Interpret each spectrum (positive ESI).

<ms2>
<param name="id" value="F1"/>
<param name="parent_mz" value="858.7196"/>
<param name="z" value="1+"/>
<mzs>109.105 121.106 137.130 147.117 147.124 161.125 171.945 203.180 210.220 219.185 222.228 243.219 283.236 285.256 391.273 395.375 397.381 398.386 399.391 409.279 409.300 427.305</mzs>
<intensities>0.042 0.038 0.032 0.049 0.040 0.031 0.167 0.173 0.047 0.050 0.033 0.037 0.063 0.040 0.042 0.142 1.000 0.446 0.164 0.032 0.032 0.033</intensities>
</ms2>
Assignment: Ion C53H96NO7+, likely [M+NH4]+ of C53H92O7; structure open. Likely class: Steroids and steroid derivatives. Confidence 0.96. RT 6.3 min. Energy setting: 20.
Possible structures for C53H92O7 [M+NH4]+ (probability): Sitoindoside II, CCCCCCCCC=CCCCCCCCC(=O)OCC1OC(OC2CCC3(C)C(=CCC4C3CCC3(C)C(C(C)CCC(CC)C(C)C)CCC43)C2)C(O)C(O)C1O (30%) | C=C(C)C(CC)CCC(C)C1CCC2C3CC=C4CC(OC5OC(COC(=O)CCCCCCCCCCCCCCCCC)C(O)C(O)C5O)CCC4(C)C3CCC12C (13%) | CC=C(CCC(C)C1CCC2C3CC=C4CC(OC5OC(COC(=O)CCCCCCCCCCCCCCCCC)C(O)C(O)C5O)CCC4(C)C3CCC12C)C(C)C (7%) | CCCCCCCCCC=CCCCCCCCC(=O)OCC1OC(OC2CCC3(C)C(=CCC4C3CCC3(C)C(C(C)CCC(C)C(C)C)CCC43)C2)C(O)C(O)C1O (5%) | CCCCCCCCCCCCCCCCCCC(=O)OCC1OC(OC2CCC3(C)C(=CCC4C3CCC3(C)C(C(C)C=CC(C)C(C)C)CCC43)C2)C(O)C(O)C1O (4%) | not listed (41%)
Peak assignments: 147.117: C11H15+ | 203.180: C15H23+ | 210.220: C14H28N+ | 285.256: C21H33+ | 397.381: C29H49+

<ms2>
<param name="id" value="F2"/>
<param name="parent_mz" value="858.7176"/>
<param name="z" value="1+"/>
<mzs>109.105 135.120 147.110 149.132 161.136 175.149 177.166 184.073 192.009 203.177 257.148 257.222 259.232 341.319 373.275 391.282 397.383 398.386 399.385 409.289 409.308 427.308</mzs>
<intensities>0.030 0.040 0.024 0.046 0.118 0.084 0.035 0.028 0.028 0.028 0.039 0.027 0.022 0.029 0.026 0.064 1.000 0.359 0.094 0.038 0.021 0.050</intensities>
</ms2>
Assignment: Sitoindoside II, CCCCCCCCC=CCCCCCCCC(=O)OCC1OC(OC2CCC3(C)C(=CCC4C3CCC3(C)C(C(C)CCC(CC)C(C)C)CCC43)C2)C(O)C(O)C1O or a close isomer (C53H92O7, [M+NH4]+). Likely class: Steroids and steroid derivatives. Confidence 0.94. RT 6.3 min. Energy setting: 20.
Possible structures for C53H92O7 [M+NH4]+ (probability): Sitoindoside II, CCCCCCCCC=CCCCCCCCC(=O)OCC1OC(OC2CCC3(C)C(=CCC4C3CCC3(C)C(C(C)CCC(CC)C(C)C)CCC43)C2)C(O)C(O)C1O (42%) | not listed (58%)
Peak assignments: 149.132: C11H17+ | 175.149: C13H19+ | 391.282: C24H39O4+ | 397.383: C29H49+

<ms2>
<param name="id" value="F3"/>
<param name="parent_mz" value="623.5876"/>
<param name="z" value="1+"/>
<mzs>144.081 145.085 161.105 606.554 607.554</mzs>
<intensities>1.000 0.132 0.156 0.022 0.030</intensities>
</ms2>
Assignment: Ion C42H75N2O+, likely [M+H]+ of C42H74N2O; structure open. Likely class: Indoles and derivatives. Confidence 0.91. RT 6.4 min. Energy setting: 20.
Possible structures for C42H74N2O [M+H]+ (probability): CCCCCCCCCCCCCCCCCCCCCCCCCCCCCCCC(=O)NCCc1c[nH]c2ccccc12 (in silico) (14%) | not listed (86%)
Peak assignments: 144.081: C10H10N+

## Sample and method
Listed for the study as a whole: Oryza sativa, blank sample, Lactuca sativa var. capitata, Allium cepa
Mass spectrometer: Waters Xevo G2 Q-Tof
Sample metadata: cultivar: Yanagawarisou; growth med: soil (promix and vermiculite); tissue: leaf, stem; organism: Arctium lappa
Title: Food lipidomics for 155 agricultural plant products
